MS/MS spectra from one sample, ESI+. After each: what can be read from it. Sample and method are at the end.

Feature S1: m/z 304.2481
{"x": [106.0866, 88.0762, 286.2385, 70.0658, 225.1855, 304.2477, 258.1110], "relInt": [100, 57, 20, 9, 6, 5, 4], "ion": ["C4H12NO2+", "C4H10NO+", "C16H32NO3+", "C4H8N+", "", "C16H34NO4+ precursor", ""]}
Interpretation: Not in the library, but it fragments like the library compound (O=C(CCCCCCCCCO)N(CCO)CCO) offset by +28.0313 = +C2H4. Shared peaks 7, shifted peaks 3. Ion C16H34NO4+, neutral C16H33NO4. Likely change: C2H4 more (chain two carbons longer, or two methyls). Treat the relationship as a lead only. RT 7.2 min.

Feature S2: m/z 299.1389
{"x": [229.1334, 257.1283, 271.1438, 255.1488, 299.1386, 81.0703, 95.0859, 243.1495, 109.1015, 121.1012], "relInt": [100, 90, 49, 18, 9, 8, 8, 5, 5, 4], "ion": ["C14H17N2O+", "C15H17N2O2+", "", "", "C17H19N2O3+ precursor", "C6H9+", "C7H11+", "C15H19N2O+", "C8H13+", "C9H13+"]}
Interpretation: Composition C17H19N2O3+; not identified further. RT 7.2 min.

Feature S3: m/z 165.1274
{"x": [95.0496, 165.1274, 141.9793, 109.0651, 107.0861, 147.1165, 95.0856, 119.0859, 81.0703, 109.1013], "relInt": [100, 96, 26, 24, 14, 14, 9, 9, 8, 8], "ion": ["C6H7O+", "C11H17O+ precursor", "", "C7H9O+", "C8H11+", "C11H15+", "C7H11+", "C9H11+", "C6H9+", "C8H13+"]}
Interpretation: Composition C11H17O+; not identified further. RT 7.2 min.

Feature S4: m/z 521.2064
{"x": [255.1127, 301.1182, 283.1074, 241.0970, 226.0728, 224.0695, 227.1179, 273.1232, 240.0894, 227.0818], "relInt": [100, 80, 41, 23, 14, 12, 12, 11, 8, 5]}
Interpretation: No annotation. RT 7.3 min.

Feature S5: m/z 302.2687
{"x": [106.0866, 88.0762, 284.2220, 74.0970, 241.1798, 70.0657, 95.0861, 69.0700, 73.1002, 57.0705], "relInt": [100, 79, 33, 30, 16, 8, 7, 5, 5, 4], "ion": ["", "", "", "", "", "", "C7H11+", "C5H9+", "", "C4H9+"]}
Interpretation: Composition C17H36NO3+; not identified further. RT 7.3 min.

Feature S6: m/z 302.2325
{"x": [106.0866, 88.0762, 284.2227, 241.1800, 70.0658, 74.0971, 218.1903, 302.2322, 95.0861, 69.0704], "relInt": [100, 85, 42, 16, 14, 11, 8, 8, 6, 5], "ion": ["C4H12NO2+", "C4H10NO+", "C16H30NO3+", "C14H25O3+", "C4H8N+", "", "", "C16H32NO4+ precursor", "C7H11+", ""]}
Interpretation: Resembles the [M+H]+ spectrum of Lauryl diethanolamide (CCCCCCCCCCCC(=O)N(CCO)CCO, m/z 288.2533); the precursor differs by +O -H2. (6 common, 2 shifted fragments) That gives C16H31NO4 ([M+H]+). Likely change: CH2 oxidized to a carbonyl. The formula is firmer than the structure. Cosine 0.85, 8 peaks. RT 7.3 min.

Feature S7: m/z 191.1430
{"x": [135.0805, 191.1430, 109.1015, 173.1324, 131.0857, 109.0651, 107.0858, 121.1012, 105.0703, 149.0958], "relInt": [100, 97, 83, 48, 36, 30, 21, 14, 13, 13], "ion": ["C9H11O+", "C13H19O+ precursor", "C8H13+", "C13H17+", "C10H11+", "C7H9O+", "C8H11+", "C9H13+", "C8H9+", "C10H13O+"]}
Interpretation: Composition C13H19O+; not identified further. RT 7.4 min.

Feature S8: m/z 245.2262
{"x": [245.2265, 189.1638, 95.0859, 175.1479, 149.1325, 163.1481, 135.1171, 107.0858, 161.1324, 109.1015], "relInt": [100, 43, 41, 38, 36, 36, 33, 32, 30, 28], "ion": ["C18H29+ precursor", "C14H21+", "C7H11+", "C13H19+", "C11H17+", "C12H19+", "C10H15+", "C8H11+", "C12H17+", "C8H13+"]}
Interpretation: Composition C18H29+; not identified further. RT 7.4 min.

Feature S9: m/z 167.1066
{"x": [167.1066, 71.0134, 93.0704, 121.1013, 79.0548, 149.0963, 107.0860, 81.0341, 83.0498, 131.0857], "relInt": [100, 94, 51, 44, 42, 29, 28, 26, 26, 25], "ion": ["C10H15O2+ precursor", "C3H3O2+", "C7H9+", "C9H13+", "C6H7+", "C10H13O+", "C8H11+", "C5H5O+", "C5H7O+", "C10H11+"]}
Interpretation: Composition C10H15O2+; not identified further. RT 7.4 min.

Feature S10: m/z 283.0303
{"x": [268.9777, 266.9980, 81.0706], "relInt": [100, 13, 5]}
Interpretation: No confident match or formula. RT 7.5 min.

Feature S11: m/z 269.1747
{"x": [165.1276, 269.1727, 105.0550, 61.0290, 107.0856, 191.1425, 95.0495, 251.1640, 135.1169, 87.0444], "relInt": [100, 35, 34, 21, 19, 18, 17, 14, 14, 13], "ion": ["C11H17O+", "C15H25O4+ precursor", "C4H9O3+", "C2H5O2+", "C8H11+", "", "C6H7O+", "C15H23O3+", "C10H15+", "C4H7O2+"]}
Interpretation: Composition C15H25O4+; not identified further. RT 7.5 min.

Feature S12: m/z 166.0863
{"x": [166.0862, 82.0657, 110.0967, 118.0864, 120.0808, 81.0576, 138.0915, 142.9677, 139.9821, 115.9643], "relInt": [100, 51, 25, 11, 10, 5, 5, 5, 3, 3], "ion": ["C9H12NO2+ precursor", "C5H8N+", "C7H12N+", "", "C8H10N+", "", "C8H12NO+", "", "", ""]}
Interpretation: Composition C9H12NO2+; not identified further. RT 7.6 min.

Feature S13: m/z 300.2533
{"x": [74.0970, 228.1216, 57.0705], "relInt": [100, 12, 10], "ion": ["C4H12N+", "", "C4H9+"]}
Interpretation: Composition C17H34NO3+; not identified further. RT 7.7 min.

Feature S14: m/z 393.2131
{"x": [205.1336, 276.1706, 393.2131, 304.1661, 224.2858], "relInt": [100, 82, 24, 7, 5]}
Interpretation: No confident match or formula. RT 7.8 min.

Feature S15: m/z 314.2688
{"x": [128.1435, 186.1490, 168.1384, 69.0703, 218.8675, 74.0972, 299.2450, 54.9148], "relInt": [100, 58, 55, 8, 6, 5, 5, 4], "ion": ["C8H18N+", "C10H20NO2+", "C10H18NO+", "C5H9+", "", "C4H12N+", "", ""]}
Interpretation: Composition C18H36NO3+; not identified further. RT 7.8 min.

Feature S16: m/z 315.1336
{"x": [255.1128, 227.1182, 297.1234, 315.1326, 269.1290, 224.2824, 255.1423, 273.1262, 241.1327, 210.0910], "relInt": [100, 56, 52, 33, 18, 7, 7, 6, 6, 6], "ion": ["C15H15N2O2+", "C14H15N2O+", "C17H17N2O3+", "C17H19N2O4+ precursor", "C16H17N2O2+", "", "", "", "", "C14H12NO+"]}
Interpretation: Likely formula C17H18N2O4 ([M+H]+, ion C17H19N2O4+). RT 7.8 min.

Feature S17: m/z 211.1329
{"x": [123.0807, 153.0910, 211.1324, 111.0444, 71.0499, 125.0961, 151.1122, 193.1224, 95.0858, 81.0702], "relInt": [100, 84, 81, 22, 18, 18, 17, 14, 9, 8], "ion": ["C8H11O+", "C9H13O2+", "C12H19O3+ precursor", "C6H7O2+", "C4H7O+", "C8H13O+", "C10H15O+", "C12H17O2+", "C7H11+", "C6H9+"]}
Interpretation: Composition C12H19O3+; not identified further. RT 7.8 min.

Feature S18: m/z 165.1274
{"x": [165.1275, 147.1169, 121.1014, 81.0704, 105.0702, 119.0857, 95.0497, 107.0859, 93.0703, 95.0860], "relInt": [100, 83, 44, 39, 33, 29, 22, 20, 20, 18], "ion": ["C11H17O+ precursor", "C11H15+", "C9H13+", "C6H9+", "C8H9+", "C9H11+", "C6H7O+", "C8H11+", "C7H9+", "C7H11+"]}
Interpretation: Composition C11H17O+; not identified further. RT 7.8 min.

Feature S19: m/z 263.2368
{"x": [95.0860, 81.0704, 109.1015, 121.1012, 107.0859, 93.0704, 137.1327, 135.1171, 69.0706, 123.1170], "relInt": [100, 69, 49, 35, 29, 28, 25, 23, 23, 22], "ion": ["C7H11+", "C6H9+", "C8H13+", "C9H13+", "C8H11+", "C7H9+", "C10H17+", "C10H15+", "C5H9+", "C9H15+"]}
Interpretation: Composition C18H31O+; not identified further. RT 7.9 min.

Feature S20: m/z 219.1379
{"x": [149.0598, 219.1379, 121.1015, 163.0753, 203.1435, 161.0957, 201.1279, 159.1170, 173.1329, 69.0707], "relInt": [100, 35, 13, 12, 10, 10, 9, 9, 7, 6], "ion": ["C9H9O2+", "C14H19O2+ precursor", "C9H13+", "C10H11O2+", "", "C11H13O+", "C14H17O+", "C12H15+", "C13H17+", "C5H9+"]}
Interpretation: Composition C14H19O2+; not identified further. RT 7.9 min.

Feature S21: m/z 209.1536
{"x": [191.1430, 149.0962, 107.0858, 121.1014, 133.1013, 135.0805, 71.0498, 95.0859, 173.1325, 135.1170], "relInt": [100, 76, 74, 61, 60, 59, 58, 51, 50, 48], "ion": ["C13H19O+", "C10H13O+", "C8H11+", "C9H13+", "C10H13+", "C9H11O+", "C4H7O+", "C7H11+", "C13H17+", "C10H15+"]}
Interpretation: Composition C13H21O2+; not identified further. RT 7.9 min.

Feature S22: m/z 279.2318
{"x": [95.0860, 81.0704, 109.1014, 67.0548, 69.0706, 121.1014, 123.1170, 107.0859, 85.0653, 83.0861], "relInt": [100, 96, 59, 48, 37, 28, 25, 22, 21, 21], "ion": ["C7H11+", "C6H9+", "C8H13+", "C5H7+", "C5H9+", "C9H13+", "C9H15+", "C8H11+", "C5H9O+", "C6H11+"]}
Interpretation: Composition C18H31O2+; not identified further. Class: Fatty Acyls. RT 7.9 min.

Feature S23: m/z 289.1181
{"x": [289.1183, 271.1077, 243.1127, 261.1222, 81.0702, 188.0944, 95.0857, 186.0546, 229.0969, 69.0706], "relInt": [100, 60, 34, 15, 12, 11, 11, 9, 8, 8], "ion": ["C15H17N2O4+ precursor", "C15H15N2O3+", "C14H15N2O2+", "", "C6H9+", "C11H12N2O+•", "C7H11+", "C11H8NO2+", "C13H13N2O2+", "C5H9+"]}
Interpretation: Likely formula C15H16N2O4 ([M+H]+, ion C15H17N2O4+). RT 8.0 min.

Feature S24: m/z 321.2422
{"x": [111.0444, 95.0860, 81.0704, 109.1015, 123.1171, 303.2318, 107.0860, 71.0497, 137.1328, 218.1885], "relInt": [100, 83, 79, 56, 36, 33, 32, 29, 24, 23], "ion": ["C6H7O2+", "C7H11+", "C6H9+", "C8H13+", "C9H15+", "C20H31O2+", "C8H11+", "C4H7O+", "C10H17+", ""]}
Interpretation: Composition C20H33O3+; not identified further. RT 8.0 min.

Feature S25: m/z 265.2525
{"x": [81.0705, 95.0860, 69.0705, 109.1015, 123.1170, 83.0862, 71.0498, 121.1014, 107.0862, 67.0549], "relInt": [100, 90, 88, 77, 48, 36, 33, 32, 29, 25], "ion": ["C6H9+", "C7H11+", "C5H9+", "C8H13+", "C9H15+", "C6H11+", "C4H7O+", "C9H13+", "C8H11+", "C5H7+"]}
Interpretation: Composition C18H33O+; not identified further. RT 8.0 min.

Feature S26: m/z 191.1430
{"x": [135.0805, 191.1431, 173.1328, 107.0859, 95.0859, 121.1013, 109.1014, 135.1168, 131.0859, 133.1009], "relInt": [100, 60, 29, 26, 19, 19, 16, 16, 14, 13], "ion": ["C9H11O+", "C13H19O+ precursor", "C13H17+", "C8H11+", "C7H11+", "C9H13+", "C8H13+", "C10H15+", "C10H11+", "C10H13+"]}
Interpretation: Composition C13H19O+; not identified further. RT 8.1 min.

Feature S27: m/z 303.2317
{"x": [95.0860, 81.0705, 109.1015, 111.0444, 135.0806, 107.0861, 123.1171, 257.1279, 303.2313, 137.1320], "relInt": [100, 94, 71, 52, 27, 27, 26, 21, 21, 21], "ion": ["C7H11+", "C6H9+", "C8H13+", "C6H7O2+", "C9H11O+", "C8H11+", "C9H15+", "", "C20H31O2+ precursor", "C10H17+"]}
Interpretation: Composition C20H31O2+; not identified further. May be an in-source fragment of S24. RT 8.1 min.

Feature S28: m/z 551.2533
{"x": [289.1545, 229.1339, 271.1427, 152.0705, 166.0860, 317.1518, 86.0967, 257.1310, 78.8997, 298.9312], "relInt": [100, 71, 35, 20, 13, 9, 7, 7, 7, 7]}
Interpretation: Unassigned. RT 8.1 min.

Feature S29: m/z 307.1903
{"x": [151.0755, 207.1373, 189.1274, 95.0858, 81.0705, 307.1907, 93.0704, 123.0805, 289.1801, 69.0705], "relInt": [100, 36, 30, 27, 23, 19, 14, 13, 13, 13], "ion": ["C9H11O2+", "", "C13H17O+", "C7H11+", "C6H9+", "C18H27O4+ precursor", "C7H9+", "C8H11O+", "C18H25O3+", "C5H9+"]}
Interpretation: Composition C18H27O4+; not identified further. RT 8.1 min.

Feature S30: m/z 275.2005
{"x": [275.2005, 133.1013, 105.0702, 119.0857, 147.1167, 81.0704, 91.0547, 93.0705, 95.0860, 67.0549], "relInt": [100, 51, 45, 45, 39, 31, 28, 24, 22, 20], "ion": ["C18H27O2+ precursor", "C10H13+", "C8H9+", "C9H11+", "C11H15+", "C6H9+", "C7H7+", "C7H9+", "C7H11+", "C5H7+"]}
Interpretation: Composition C18H27O2+; not identified further. RT 8.1 min.

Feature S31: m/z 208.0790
{"x": [175.0450, 190.0685, 161.0836, 143.0731, 208.0791, 130.0656, 177.0559, 157.0887], "relInt": [100, 95, 21, 19, 18, 8, 6, 4], "ion": ["C10H9NS+•", "C11H12NS+", "C10H11NO+•", "C10H9N+•", "C11H14NOS+ precursor", "C9H8N+", "", ""]}
Interpretation: Likely formula C11H13NOS ([M+H]+, ion C11H14NOS+). RT 8.2 min.
Candidates for C11H13NOS [M+H]+, with the chance of each: CSc1ccc2[nH]cc(CCO)c2c1 (in silico), p=12%; CSc1cccc2[nH]cc(CCO)c12 (in silico), p=4%; not listed, p=84%

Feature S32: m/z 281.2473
{"x": [95.0860, 81.0704, 109.1015, 123.1170, 71.0498, 121.1014, 137.1325, 107.0859, 135.1169, 67.0549], "relInt": [100, 90, 81, 67, 49, 30, 25, 24, 21, 21], "ion": ["C7H11+", "C6H9+", "C8H13+", "C9H15+", "C4H7O+", "C9H13+", "C10H17+", "C8H11+", "C10H15+", "C5H7+"]}
Interpretation: Composition C18H33O2+; not identified further. RT 8.3 min.

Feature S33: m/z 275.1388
{"x": [258.1123, 138.0549, 229.1338, 67.0549, 105.0702, 133.1014, 140.0706, 119.0856, 138.0914, 230.1170], "relInt": [100, 51, 44, 43, 38, 37, 37, 33, 33, 30], "ion": ["C15H16NO3+", "C7H8NO2+", "C14H17N2O+", "C5H7+", "C8H9+", "C10H13+", "C7H10NO2+", "C9H11+", "C8H12NO+", ""]}
Interpretation: Composition C15H19N2O3+; not identified further. RT 8.4 min.

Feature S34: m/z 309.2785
{"x": [95.0860, 81.0704, 69.0705, 109.1016, 83.0862, 107.0858, 123.1166, 93.0702, 97.1016, 111.1171], "relInt": [100, 67, 49, 49, 41, 26, 26, 24, 24, 21], "ion": ["C7H11+", "C6H9+", "C5H9+", "C8H13+", "C6H11+", "C8H11+", "C9H15+", "C7H9+", "C7H13+", "C8H15+"]}
Interpretation: Composition C20H37O2+; not identified further. RT 8.4 min.

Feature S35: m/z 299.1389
{"x": [229.1335, 257.1283, 271.1440, 255.1493, 299.1371, 243.1497, 201.1387], "relInt": [100, 85, 46, 19, 8, 5, 5], "ion": ["C14H17N2O+", "C15H17N2O2+", "C16H19N2O2+", "C16H19N2O+", "C17H19N2O3+ precursor", "C15H19N2O+", "C13H17N2+"]}
Interpretation: Composition C17H19N2O3+; not identified further. RT 8.4 min.

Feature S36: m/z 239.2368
{"x": [83.0861, 95.0861, 69.0705, 109.1015, 81.0704, 85.0654, 57.0706, 97.1016, 55.0549, 67.0549], "relInt": [100, 92, 77, 61, 58, 40, 35, 27, 25, 24], "ion": ["C6H11+", "C7H11+", "C5H9+", "C8H13+", "C6H9+", "C5H9O+", "C4H9+", "C7H13+", "C4H7+", "C5H7+"]}
Interpretation: Composition C16H31O+; not identified further. RT 8.5 min.

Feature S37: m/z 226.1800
{"x": [180.1746, 226.1800, 83.0860, 81.0705, 95.0859, 163.1485, 97.1017, 107.0857, 69.0704, 121.1014], "relInt": [100, 80, 60, 56, 56, 43, 41, 37, 35, 32], "ion": ["C12H22N+", "C13H24NO2+ precursor", "C6H11+", "C6H9+", "C7H11+", "C12H19+", "C7H13+", "C8H11+", "C5H9+", "C9H13+"]}
Interpretation: Composition C13H24NO2+; not identified further. RT 8.5 min.
Candidates, with the chance of each: 13-amino-13-oxotridecanoic acid, NC(=O)CCCCCCCCCCCC(=O)O as [M+H-H2O]+ (in silico), p=9%; azacyclotetradecane-2,14-dione, O=C1CCCCCCCCCCCC(=O)N1 as [M+H]+, p=3%; 12-(methylamino)-12-oxododecanoic acid, CNC(=O)CCCCCCCCCCC(=O)O as [M+H-H2O]+, p=3%; not listed, p=85%

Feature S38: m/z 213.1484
{"x": [81.0704, 67.0549, 93.0704, 149.1327, 107.0859, 79.0546, 83.0860, 69.0704, 95.0859, 88.0764], "relInt": [100, 72, 69, 38, 35, 33, 32, 28, 27, 22], "ion": ["C6H9+", "C5H7+", "C7H9+", "C11H17+", "C8H11+", "C6H7+", "C6H11+", "C5H9+", "C7H11+", ""]}
Interpretation: Composition C12H21O3+; not identified further. RT 8.5 min.
Candidates for C12H22O4 [M+H-H2O]+, with the chance of each: Dodecanedioic acid, O=C(O)CCCCCCCCCCC(=O)O, p=13%; not listed, p=87%

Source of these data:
Species: Leptolyngbya boryana PCC 6306
Instrument: Q Exactive HF
Study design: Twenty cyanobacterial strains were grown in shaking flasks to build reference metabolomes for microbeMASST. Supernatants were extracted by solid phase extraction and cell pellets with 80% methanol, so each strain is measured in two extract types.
Sample: extract: solid phase extraction; setting: shaking flask culture; material: culture supernatant
Dataset: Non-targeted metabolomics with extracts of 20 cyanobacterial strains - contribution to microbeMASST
